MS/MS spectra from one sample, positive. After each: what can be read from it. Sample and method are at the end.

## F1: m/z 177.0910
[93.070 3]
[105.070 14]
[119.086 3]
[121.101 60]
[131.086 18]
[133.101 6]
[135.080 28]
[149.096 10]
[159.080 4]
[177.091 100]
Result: The ion is C11H13O2+. Estimated probability 0.98. Eluted at 2.7 min.
Assigned peaks: 177.091: C11H13O2+ precursor; 159.080: C11H11O+; 149.096: C10H13O+; 135.080: C9H11O+; 133.101: C10H13+; 131.086: C10H11+; 119.086: C9H11+; 105.070: C8H9+; 93.070: C7H9+

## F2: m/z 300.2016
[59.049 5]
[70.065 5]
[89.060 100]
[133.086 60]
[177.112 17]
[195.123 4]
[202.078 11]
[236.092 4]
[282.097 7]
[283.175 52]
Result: Hexaethylene glycol, OCCOCCOCCOCCOCCOCCO; C12H26O7, [M+NH4]+. No standard was run. Likely class: Organooxygen compounds. Estimated probability 0.93. Eluted at 2.7 min.
Possible structures for C12H26O7 [M+NH4]+ (probability): Hexaethylene glycol, OCCOCCOCCOCCOCCOCCO 93%; none of these 7%
Assigned peaks: 283.175: C12H27O7+; 195.123: C8H19O5+ (*OCCOCCOCCOCCO); 133.086: C6H13O3+ (*CCOCCOCCO); 89.060: C4H9O2+ (*CCOCCO); 59.049: C3H7O+

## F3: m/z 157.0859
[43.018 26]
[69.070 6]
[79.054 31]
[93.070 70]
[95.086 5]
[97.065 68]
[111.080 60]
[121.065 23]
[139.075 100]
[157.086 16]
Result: The ion is C8H13O3+. Estimated probability 1.00. Eluted at 2.7 min.
Assigned peaks: 157.086: C8H13O3+ precursor; 139.075: C8H11O2+; 121.065: C8H9O+; 111.080: C7H11O+; 97.065: C6H9O+; 95.086: C7H11+; 93.070: C7H9+; 79.054: C6H7+; 69.070: C5H9+; 43.018: C2H3O+

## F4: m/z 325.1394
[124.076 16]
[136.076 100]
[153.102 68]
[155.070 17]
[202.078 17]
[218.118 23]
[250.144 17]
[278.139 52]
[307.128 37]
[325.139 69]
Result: The ion is C15H21N2O6+. Estimated probability 0.99. Eluted at 2.8 min.
Assigned peaks: 325.139: C15H21N2O6+ precursor; 307.128: C15H19N2O5+; 250.144: C14H20NO3+; 218.118: C13H16NO2+; 155.070: C8H11O3+; 153.102: C8H13N2O+; 136.076: C8H10NO+; 124.076: C7H10NO+

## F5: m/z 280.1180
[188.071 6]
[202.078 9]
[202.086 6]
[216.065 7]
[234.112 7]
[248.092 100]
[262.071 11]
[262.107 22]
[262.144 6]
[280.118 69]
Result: The ion is C14H18NO5+. Estimated probability 1.00. Eluted at 2.7 min.
Assigned peaks: 280.118: C14H18NO5+ precursor; 262.107: C14H16NO4+; 248.092: C13H14NO4+; 234.112: C13H16NO3+; 216.065: C12H10NO3+; 188.071: C11H10NO2+

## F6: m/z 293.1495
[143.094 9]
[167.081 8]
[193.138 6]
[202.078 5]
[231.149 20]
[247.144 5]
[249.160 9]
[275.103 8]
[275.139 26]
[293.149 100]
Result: The ion is C15H21N2O4+. Estimated probability 0.99. Eluted at 2.7 min.
Assigned peaks: 293.149: C15H21N2O4+ precursor; 275.139: C15H19N2O3+; 249.160: C14H21N2O2+; 247.144: C14H19N2O2+; 231.149: C14H19N2O+; 167.081: C8H11N2O2+

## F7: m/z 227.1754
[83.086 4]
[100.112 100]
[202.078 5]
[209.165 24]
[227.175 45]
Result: The ion is C12H23N2O2+. Estimated probability 1.00. Eluted at 2.8 min.
Assigned peaks: 227.175: C12H23N2O2+ precursor; 209.165: C12H21N2O+; 100.112: C6H14N+; 83.086: C6H11+

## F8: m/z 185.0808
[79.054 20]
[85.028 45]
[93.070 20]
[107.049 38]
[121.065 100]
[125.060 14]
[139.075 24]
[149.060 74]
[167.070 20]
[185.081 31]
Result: The ion is C9H13O4+. Estimated probability 1.00. Eluted at 2.7 min.
Assigned peaks: 185.081: C9H13O4+ precursor; 167.070: C9H11O3+; 149.060: C9H9O2+; 139.075: C8H11O2+; 125.060: C7H9O2+; 121.065: C8H9O+; 107.049: C7H7O+; 93.070: C7H9+; 85.028: C4H5O2+; 79.054: C6H7+

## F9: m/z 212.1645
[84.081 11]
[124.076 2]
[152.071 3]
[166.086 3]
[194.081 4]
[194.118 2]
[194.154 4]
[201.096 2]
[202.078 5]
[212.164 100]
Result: The ion is C12H22NO2+. Estimated probability 0.99. Eluted at 2.7 min.
Assigned peaks: 212.164: C12H22NO2+ precursor; 194.154: C12H20NO+; 124.076: C7H10NO+; 84.081: C5H10N+

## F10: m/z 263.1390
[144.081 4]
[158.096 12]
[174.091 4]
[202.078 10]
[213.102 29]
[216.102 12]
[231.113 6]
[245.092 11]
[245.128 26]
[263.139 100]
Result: The ion is C14H19N2O3+. Estimated probability 0.99. Eluted at 2.7 min.
Assigned peaks: 263.139: C14H19N2O3+ precursor; 245.128: C14H17N2O2+; 231.113: C13H15N2O2+; 216.102: C13H14NO2+; 213.102: C13H13N2O+; 174.091: C11H12NO+; 158.096: C11H12N+; 144.081: C10H10N+

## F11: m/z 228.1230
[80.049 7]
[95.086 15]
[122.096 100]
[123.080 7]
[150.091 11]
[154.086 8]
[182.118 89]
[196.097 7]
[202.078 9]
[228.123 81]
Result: Ion C11H18NO4+, likely [M+H]+ of C11H17NO4; structure open. Likely class: Carboxylic acids and derivatives. Estimated probability 0.91. Eluted at 2.7 min.
Possible structures for C11H17NO4 [M+H]+ (probability): C=C(C)C1CNC(C(=O)O)C1CC(=O)OC (in silico) 15%; none of these 85%
Assigned peaks: 228.123: C11H18NO4+ precursor; 196.097: C10H14NO3+; 182.118: C10H16NO2+; 154.086: C8H12NO2+; 150.091: C9H12NO+; 122.096: C8H12N+; 95.086: C7H11+; 80.049: C5H6N+

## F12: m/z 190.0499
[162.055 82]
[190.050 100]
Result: Ion C10H8NO3+, likely [M+H]+ of C10H7NO3; structure open. Estimated probability 0.94. Eluted at 2.8 min.
Possible structures for C10H7NO3 [M+H]+ (probability): Kynurenic acid, O=C(O)c1cc(=O)c2ccccc2[nH]1 43%; (8-hydroxyquinolin-2-yl) formate, O=COc1ccc2cccc(O)c2n1 6%; none of these 51%
Assigned peaks: 190.050: C10H8NO3+ precursor; 162.055: C9H8NO2+

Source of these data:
Instrument: Orbitrap Exploris 120
Preparation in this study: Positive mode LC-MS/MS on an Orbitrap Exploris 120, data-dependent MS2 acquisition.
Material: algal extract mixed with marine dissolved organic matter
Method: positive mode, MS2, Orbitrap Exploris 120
Study: DOM Interlab LCMS Study - Lab 19
